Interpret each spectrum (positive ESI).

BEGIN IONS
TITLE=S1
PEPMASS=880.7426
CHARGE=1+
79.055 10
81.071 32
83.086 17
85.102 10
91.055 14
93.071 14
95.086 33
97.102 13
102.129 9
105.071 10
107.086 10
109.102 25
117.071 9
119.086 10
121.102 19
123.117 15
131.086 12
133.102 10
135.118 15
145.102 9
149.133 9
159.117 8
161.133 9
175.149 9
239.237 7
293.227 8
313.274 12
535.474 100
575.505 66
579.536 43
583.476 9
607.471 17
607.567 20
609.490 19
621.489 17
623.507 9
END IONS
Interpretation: [M+NH4]+ of TG 53:7, C56H94O6 (rule-based lipid annotation). RT = 16.0 min Collision energy 25.
Peak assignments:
79.055 C6H7+
81.071 C6H9+
83.086 C6H11+
85.102 C6H13+
91.055 C7H7+
93.071 C7H9+
95.086 C7H11+
97.102 C7H13+
102.129 C6H16N+
105.071 C8H9+
107.086 C8H11+
109.102 C8H13+
117.071 C9H9+
119.086 C9H11+
123.117 C9H15+
131.086 C10H11+
133.102 C10H13+
135.118 C10H15+
145.102 C11H13+
149.133 C11H17+
159.117 C12H15+
161.133 C12H17+
175.149 C13H19+
583.476 C38H63O4+
623.507 C41H67O4+

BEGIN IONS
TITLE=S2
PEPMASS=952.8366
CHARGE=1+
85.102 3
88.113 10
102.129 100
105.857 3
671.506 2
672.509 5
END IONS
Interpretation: Ion formula C61H110NO6+; adduct and structure open. RT = 16.0 min Collision energy 25.

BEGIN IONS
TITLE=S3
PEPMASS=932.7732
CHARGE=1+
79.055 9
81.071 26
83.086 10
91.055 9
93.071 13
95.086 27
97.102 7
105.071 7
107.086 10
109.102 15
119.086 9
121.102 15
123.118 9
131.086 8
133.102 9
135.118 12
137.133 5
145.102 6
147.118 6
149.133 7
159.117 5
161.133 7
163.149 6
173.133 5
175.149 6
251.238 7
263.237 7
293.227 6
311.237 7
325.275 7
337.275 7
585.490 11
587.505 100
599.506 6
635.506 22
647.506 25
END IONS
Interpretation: [M+NH4]+ of TG 57:9, C60H98O6 (rule-based lipid annotation). RT = 16.0 min Collision energy 25.
Peak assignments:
79.055 C6H7+
81.071 C6H9+
83.086 C6H11+
91.055 C7H7+
93.071 C7H9+
95.086 C7H11+
97.102 C7H13+
105.071 C8H9+
107.086 C8H11+
109.102 C8H13+
119.086 C9H11+
123.118 C9H15+
131.086 C10H11+
133.102 C10H13+
135.118 C10H15+
137.133 C10H17+
145.102 C11H13+
147.118 C11H15+
149.133 C11H17+
159.117 C12H15+
161.133 C12H17+
163.149 C12H19+
173.133 C13H17+
175.149 C13H19+
599.506 C39H67O4+
635.506 C42H67O4+
647.506 C43H67O4+

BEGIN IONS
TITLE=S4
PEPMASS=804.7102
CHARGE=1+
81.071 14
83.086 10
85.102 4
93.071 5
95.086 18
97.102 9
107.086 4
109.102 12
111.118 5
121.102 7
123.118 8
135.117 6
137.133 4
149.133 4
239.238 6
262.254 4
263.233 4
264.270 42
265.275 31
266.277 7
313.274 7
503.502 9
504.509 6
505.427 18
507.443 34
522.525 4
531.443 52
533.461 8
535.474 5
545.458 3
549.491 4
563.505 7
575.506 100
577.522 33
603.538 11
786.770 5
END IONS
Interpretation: Level 3: TG 47:3 | C50H90O6 | [M+NH4]+. RT = 16.0 min Collision energy 25.
Peak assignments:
81.071 C6H9+
83.086 C6H11+
85.102 C6H13+
93.071 C7H9+
95.086 C7H11+
97.102 C7H13+
109.102 C8H13+
111.118 C8H15+
123.118 C9H15+
135.117 C10H15+
149.133 C11H17+
239.238 C16H31O+
507.443 C32H59O4+
531.443 C34H59O4+
533.461 C34H61O4+
535.474 C34H63O4+
549.491 C35H65O4+
577.522 C37H69O4+
603.538 C39H71O4+

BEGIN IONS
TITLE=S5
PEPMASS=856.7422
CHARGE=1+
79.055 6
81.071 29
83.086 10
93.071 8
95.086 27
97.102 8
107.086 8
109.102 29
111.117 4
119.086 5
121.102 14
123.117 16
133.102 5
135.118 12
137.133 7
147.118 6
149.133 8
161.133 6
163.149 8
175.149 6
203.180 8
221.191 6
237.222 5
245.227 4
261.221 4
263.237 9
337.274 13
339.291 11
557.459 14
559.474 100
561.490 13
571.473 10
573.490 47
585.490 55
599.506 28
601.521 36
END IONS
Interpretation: triacylglycerol; TG 51:5; C54H94O6; [M+NH4]+. RT = 15.9 min Collision energy 25.
Peak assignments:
79.055 C6H7+
81.071 C6H9+
83.086 C6H11+
93.071 C7H9+
95.086 C7H11+
97.102 C7H13+
107.086 C8H11+
109.102 C8H13+
111.117 C8H15+
119.086 C9H11+
123.117 C9H15+
133.102 C10H13+
135.118 C10H15+
137.133 C10H17+
147.118 C11H15+
149.133 C11H17+
161.133 C12H17+
163.149 C12H19+
175.149 C13H19+
203.180 C15H23+
221.191 C15H25O+
561.490 C36H65O4+
573.490 C37H65O4+
599.506 C39H67O4+

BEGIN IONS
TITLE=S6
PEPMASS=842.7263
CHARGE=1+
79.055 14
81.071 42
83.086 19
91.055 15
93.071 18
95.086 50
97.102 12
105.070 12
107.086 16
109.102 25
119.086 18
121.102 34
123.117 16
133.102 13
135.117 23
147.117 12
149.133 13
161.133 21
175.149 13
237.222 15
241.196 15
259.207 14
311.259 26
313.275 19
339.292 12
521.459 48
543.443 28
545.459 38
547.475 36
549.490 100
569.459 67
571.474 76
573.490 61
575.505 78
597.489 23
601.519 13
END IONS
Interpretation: Level 3: TG 50:5 | C53H92O6 | [M+NH4]+. RT = 15.9 min Collision energy 25.
Peak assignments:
79.055 C6H7+
81.071 C6H9+
83.086 C6H11+
91.055 C7H7+
93.071 C7H9+
95.086 C7H11+
97.102 C7H13+
105.070 C8H9+
107.086 C8H11+
109.102 C8H13+
119.086 C9H11+
123.117 C9H15+
133.102 C10H13+
135.117 C10H15+
147.117 C11H15+
149.133 C11H17+
161.133 C12H17+
175.149 C13H19+
259.207 C18H27O+
313.275 C19H37O3+
339.292 C21H39O3+
521.459 C33H61O4+
545.459 C35H61O4+
547.475 C35H63O4+

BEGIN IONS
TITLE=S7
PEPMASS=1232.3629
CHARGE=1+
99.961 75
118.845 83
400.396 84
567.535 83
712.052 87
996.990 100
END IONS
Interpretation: Unassigned. RT = 15.9 min Collision energy 25.

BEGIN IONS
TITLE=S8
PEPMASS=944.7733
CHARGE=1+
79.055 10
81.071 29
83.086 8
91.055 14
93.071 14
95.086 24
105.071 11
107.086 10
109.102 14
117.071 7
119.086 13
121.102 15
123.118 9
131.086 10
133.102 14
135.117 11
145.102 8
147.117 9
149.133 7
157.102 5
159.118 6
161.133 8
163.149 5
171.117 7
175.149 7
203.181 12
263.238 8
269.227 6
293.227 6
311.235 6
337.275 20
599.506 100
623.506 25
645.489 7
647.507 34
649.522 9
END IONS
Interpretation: Level 3: TG 58:10 | C61H98O6 | [M+NH4]+. RT = 15.9 min Collision energy 25.
Peak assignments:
79.055 C6H7+
81.071 C6H9+
83.086 C6H11+
91.055 C7H7+
93.071 C7H9+
95.086 C7H11+
105.071 C8H9+
107.086 C8H11+
109.102 C8H13+
117.071 C9H9+
119.086 C9H11+
123.118 C9H15+
131.086 C10H11+
133.102 C10H13+
135.117 C10H15+
145.102 C11H13+
147.117 C11H15+
149.133 C11H17+
157.102 C12H13+
159.118 C12H15+
161.133 C12H17+
163.149 C12H19+
171.117 C13H15+
175.149 C13H19+
203.181 C15H23+
599.506 C39H67O4+
647.507 C43H67O4+
649.522 C43H69O4+

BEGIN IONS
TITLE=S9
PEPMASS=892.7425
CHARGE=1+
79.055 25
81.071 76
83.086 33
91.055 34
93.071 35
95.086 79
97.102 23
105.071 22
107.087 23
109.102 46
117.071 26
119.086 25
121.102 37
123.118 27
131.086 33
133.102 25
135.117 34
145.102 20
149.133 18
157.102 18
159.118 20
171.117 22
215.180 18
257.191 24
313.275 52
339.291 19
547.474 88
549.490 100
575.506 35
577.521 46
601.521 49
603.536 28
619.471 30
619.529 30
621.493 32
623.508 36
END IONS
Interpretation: [M+NH4]+ of TG 54:8, C57H94O6 (rule-based lipid annotation). RT = 15.9 min Collision energy 25.
Peak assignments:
79.055 C6H7+
81.071 C6H9+
83.086 C6H11+
91.055 C7H7+
93.071 C7H9+
95.086 C7H11+
97.102 C7H13+
105.071 C8H9+
107.087 C8H11+
109.102 C8H13+
117.071 C9H9+
119.086 C9H11+
123.118 C9H15+
131.086 C10H11+
133.102 C10H13+
135.117 C10H15+
145.102 C11H13+
149.133 C11H17+
157.102 C12H13+
159.118 C12H15+
171.117 C13H15+
215.180 C16H23+
313.275 C19H37O3+
549.490 C35H65O4+
621.493 C41H65O4+
623.508 C41H67O4+

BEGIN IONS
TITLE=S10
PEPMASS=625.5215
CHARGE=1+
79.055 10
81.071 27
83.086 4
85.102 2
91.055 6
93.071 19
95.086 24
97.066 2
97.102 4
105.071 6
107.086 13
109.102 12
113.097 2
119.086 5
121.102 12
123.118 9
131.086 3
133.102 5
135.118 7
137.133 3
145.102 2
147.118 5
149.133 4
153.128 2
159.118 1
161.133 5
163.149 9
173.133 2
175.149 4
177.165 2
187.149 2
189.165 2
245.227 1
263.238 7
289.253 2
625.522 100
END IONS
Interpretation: Ion formula C41H69O4+; adduct and structure open. Class: Glycerolipids. RT = 15.9 min Collision energy 25.
Peak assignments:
79.055 C6H7+
81.071 C6H9+
83.086 C6H11+
85.102 C6H13+
91.055 C7H7+
93.071 C7H9+
95.086 C7H11+
97.066 C6H9O+
97.102 C7H13+
105.071 C8H9+
107.086 C8H11+
109.102 C8H13+
113.097 C7H13O+
119.086 C9H11+
123.118 C9H15+
131.086 C10H11+
133.102 C10H13+
135.118 C10H15+
137.133 C10H17+
145.102 C11H13+
147.118 C11H15+
149.133 C11H17+
153.128 C10H17O+
159.118 C12H15+
161.133 C12H17+
163.149 C12H19+
173.133 C13H17+
175.149 C13H19+
177.165 C13H21+
187.149 C14H19+
189.165 C14H21+
625.522 precursor

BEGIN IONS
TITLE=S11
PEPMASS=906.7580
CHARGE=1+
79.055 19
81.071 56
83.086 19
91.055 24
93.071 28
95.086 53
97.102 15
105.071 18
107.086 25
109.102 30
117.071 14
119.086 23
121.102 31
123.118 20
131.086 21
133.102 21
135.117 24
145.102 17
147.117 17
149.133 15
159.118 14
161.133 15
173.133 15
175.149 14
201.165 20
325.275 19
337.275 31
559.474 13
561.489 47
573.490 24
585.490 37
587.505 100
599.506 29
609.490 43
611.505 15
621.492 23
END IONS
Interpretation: Lipid: TG 55:8 (C58H96O6, [M+NH4]+). Only the total of carbons and double bonds is known. RT = 15.9 min Collision energy 25.
Peak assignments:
79.055 C6H7+
81.071 C6H9+
83.086 C6H11+
91.055 C7H7+
93.071 C7H9+
95.086 C7H11+
97.102 C7H13+
105.071 C8H9+
107.086 C8H11+
109.102 C8H13+
117.071 C9H9+
119.086 C9H11+
123.118 C9H15+
131.086 C10H11+
133.102 C10H13+
135.117 C10H15+
145.102 C11H13+
147.117 C11H15+
149.133 C11H17+
159.118 C12H15+
161.133 C12H17+
173.133 C13H17+
175.149 C13H19+
201.165 C15H21+
325.275 C20H37O3+
559.474 C36H63O4+
621.492 C41H65O4+

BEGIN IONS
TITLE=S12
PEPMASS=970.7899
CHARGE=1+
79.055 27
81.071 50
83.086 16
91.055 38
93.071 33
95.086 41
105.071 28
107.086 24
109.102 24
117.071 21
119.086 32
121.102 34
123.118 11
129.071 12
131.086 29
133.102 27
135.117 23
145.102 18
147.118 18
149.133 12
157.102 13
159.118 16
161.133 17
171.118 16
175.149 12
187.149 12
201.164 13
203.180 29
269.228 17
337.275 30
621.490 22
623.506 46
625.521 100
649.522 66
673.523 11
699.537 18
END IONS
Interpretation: [M+NH4]+ of TG 60:11, C63H100O6 (rule-based lipid annotation). RT = 16.0 min Collision energy 25.
Peak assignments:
79.055 C6H7+
81.071 C6H9+
83.086 C6H11+
91.055 C7H7+
93.071 C7H9+
95.086 C7H11+
105.071 C8H9+
107.086 C8H11+
109.102 C8H13+
117.071 C9H9+
119.086 C9H11+
123.118 C9H15+
129.071 C10H9+
131.086 C10H11+
133.102 C10H13+
135.117 C10H15+
145.102 C11H13+
147.118 C11H15+
149.133 C11H17+
157.102 C12H13+
159.118 C12H15+
161.133 C12H17+
171.118 C13H15+
175.149 C13H19+
187.149 C14H19+
201.164 C15H21+
203.180 C15H23+
269.228 C20H29+
623.506 C41H67O4+
649.522 C43H69O4+
673.523 C45H69O4+

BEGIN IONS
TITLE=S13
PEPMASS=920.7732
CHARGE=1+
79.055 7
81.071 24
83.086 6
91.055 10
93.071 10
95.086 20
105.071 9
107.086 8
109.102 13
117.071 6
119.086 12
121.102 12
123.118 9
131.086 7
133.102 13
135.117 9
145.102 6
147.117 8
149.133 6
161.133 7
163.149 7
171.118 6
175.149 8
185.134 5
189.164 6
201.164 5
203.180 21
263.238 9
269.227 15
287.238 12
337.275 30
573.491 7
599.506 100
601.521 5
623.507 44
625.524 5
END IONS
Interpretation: [M+NH4]+ of TG 56:8, C59H98O6 (rule-based lipid annotation). RT = 16.0 min Collision energy 25.
Peak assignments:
79.055 C6H7+
81.071 C6H9+
83.086 C6H11+
91.055 C7H7+
93.071 C7H9+
95.086 C7H11+
105.071 C8H9+
107.086 C8H11+
109.102 C8H13+
117.071 C9H9+
119.086 C9H11+
123.118 C9H15+
131.086 C10H11+
133.102 C10H13+
135.117 C10H15+
145.102 C11H13+
147.117 C11H15+
149.133 C11H17+
161.133 C12H17+
163.149 C12H19+
171.118 C13H15+
175.149 C13H19+
185.134 C14H17+
189.164 C14H21+
203.180 C15H23+
263.238 C18H31O+
287.238 C20H31O+
573.491 C37H65O4+
599.506 C39H67O4+
623.507 C41H67O4+
625.524 C41H69O4+

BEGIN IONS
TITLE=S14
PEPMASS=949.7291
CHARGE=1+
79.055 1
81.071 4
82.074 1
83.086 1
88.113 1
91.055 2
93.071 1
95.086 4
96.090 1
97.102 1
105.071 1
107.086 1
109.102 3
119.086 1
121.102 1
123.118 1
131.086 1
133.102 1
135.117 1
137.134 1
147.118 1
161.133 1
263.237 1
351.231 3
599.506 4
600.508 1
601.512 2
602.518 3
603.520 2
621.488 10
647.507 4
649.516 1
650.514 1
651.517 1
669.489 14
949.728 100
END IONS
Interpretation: Likely formula C61H98O6 ([M+Na]+, ion C61H98NaO6+). Class: Glycerolipids. RT = 15.8 min Collision energy 25.
Peak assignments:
79.055 C6H7+
81.071 C6H9+
83.086 C6H11+
91.055 C7H7+
93.071 C7H9+
95.086 C7H11+
97.102 C7H13+
105.071 C8H9+
107.086 C8H11+
109.102 C8H13+
119.086 C9H11+
123.118 C9H15+
131.086 C10H11+
133.102 C10H13+
135.117 C10H15+
137.134 C10H17+
147.118 C11H15+
161.133 C12H17+
263.237 C16H32NaO+
603.520 C42H67O2+
621.488 C39H66NaO4+
669.489 C43H66NaO4+
949.728 precursor

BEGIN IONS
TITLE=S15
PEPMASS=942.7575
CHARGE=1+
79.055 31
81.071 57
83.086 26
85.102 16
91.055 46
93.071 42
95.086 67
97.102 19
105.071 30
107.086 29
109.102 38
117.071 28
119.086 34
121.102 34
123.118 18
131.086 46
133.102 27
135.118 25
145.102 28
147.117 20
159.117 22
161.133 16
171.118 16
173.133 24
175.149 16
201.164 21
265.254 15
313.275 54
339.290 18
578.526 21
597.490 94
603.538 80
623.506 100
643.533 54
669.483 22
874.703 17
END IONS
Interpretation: Ion formula C61H100NO6+; adduct and structure open. Class: Glycerolipids. RT = 15.9 min Collision energy 25.
Peak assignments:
79.055 C6H7+
81.071 C6H9+
83.086 C6H11+
85.102 C6H13+
91.055 C7H7+
93.071 C7H9+
95.086 C7H11+
97.102 C7H13+
105.071 C8H9+
107.086 C8H11+
109.102 C8H13+
117.071 C9H9+
119.086 C9H11+
123.118 C9H15+
131.086 C10H11+
133.102 C10H13+
135.118 C10H15+
145.102 C11H13+
147.117 C11H15+
159.117 C12H15+
161.133 C12H17+
171.118 C13H15+
173.133 C13H17+
175.149 C13H19+
265.254 C18H33O+
603.538 C39H71O4+
623.506 C41H67O4+
643.533 C41H71O5+
669.483 C44H63NO4+•
874.703 C56H92NO6+ (C5H8 lost)

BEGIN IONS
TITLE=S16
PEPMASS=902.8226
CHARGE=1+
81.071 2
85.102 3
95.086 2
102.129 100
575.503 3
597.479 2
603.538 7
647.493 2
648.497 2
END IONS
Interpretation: Ion formula C57H108NO6+; adduct and structure open. RT = 16.0 min Collision energy 25.
Peak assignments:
603.538 C39H71O4+

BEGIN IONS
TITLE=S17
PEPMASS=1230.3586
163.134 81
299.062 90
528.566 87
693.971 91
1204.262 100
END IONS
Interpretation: No confident match or formula. RT = 15.9 min Collision energy 25.

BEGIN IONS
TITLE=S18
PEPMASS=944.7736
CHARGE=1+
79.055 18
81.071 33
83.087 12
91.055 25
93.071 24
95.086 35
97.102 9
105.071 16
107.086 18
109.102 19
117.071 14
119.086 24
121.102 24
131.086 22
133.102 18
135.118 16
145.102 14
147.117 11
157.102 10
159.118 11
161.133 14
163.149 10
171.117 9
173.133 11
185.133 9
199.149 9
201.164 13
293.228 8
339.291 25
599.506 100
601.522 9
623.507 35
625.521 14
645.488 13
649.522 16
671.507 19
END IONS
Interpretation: Level 3: TG 58:10 | C61H98O6 | [M+NH4]+. RT = 16.0 min Collision energy 25.
Peak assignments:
79.055 C6H7+
81.071 C6H9+
83.087 C6H11+
91.055 C7H7+
93.071 C7H9+
95.086 C7H11+
97.102 C7H13+
105.071 C8H9+
107.086 C8H11+
109.102 C8H13+
117.071 C9H9+
119.086 C9H11+
131.086 C10H11+
133.102 C10H13+
135.118 C10H15+
145.102 C11H13+
147.117 C11H15+
157.102 C12H13+
159.118 C12H15+
161.133 C12H17+
163.149 C12H19+
173.133 C13H17+
185.133 C14H17+
199.149 C15H19+
201.164 C15H21+
293.228 C22H29+
599.506 C39H67O4+
601.522 C39H69O4+
623.507 C41H67O4+
649.522 C43H69O4+
671.507 C45H67O4+

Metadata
Instrument: Thermo Q Exactive Plus Orbitrap
Run details: run type: pooled QC; method: positive mode, reversed phase C18; material: Liver; chromatography: Reversed phase; ACQUITY UPLC CSH C18 (100 x 2.1mm,1.7um)
Study: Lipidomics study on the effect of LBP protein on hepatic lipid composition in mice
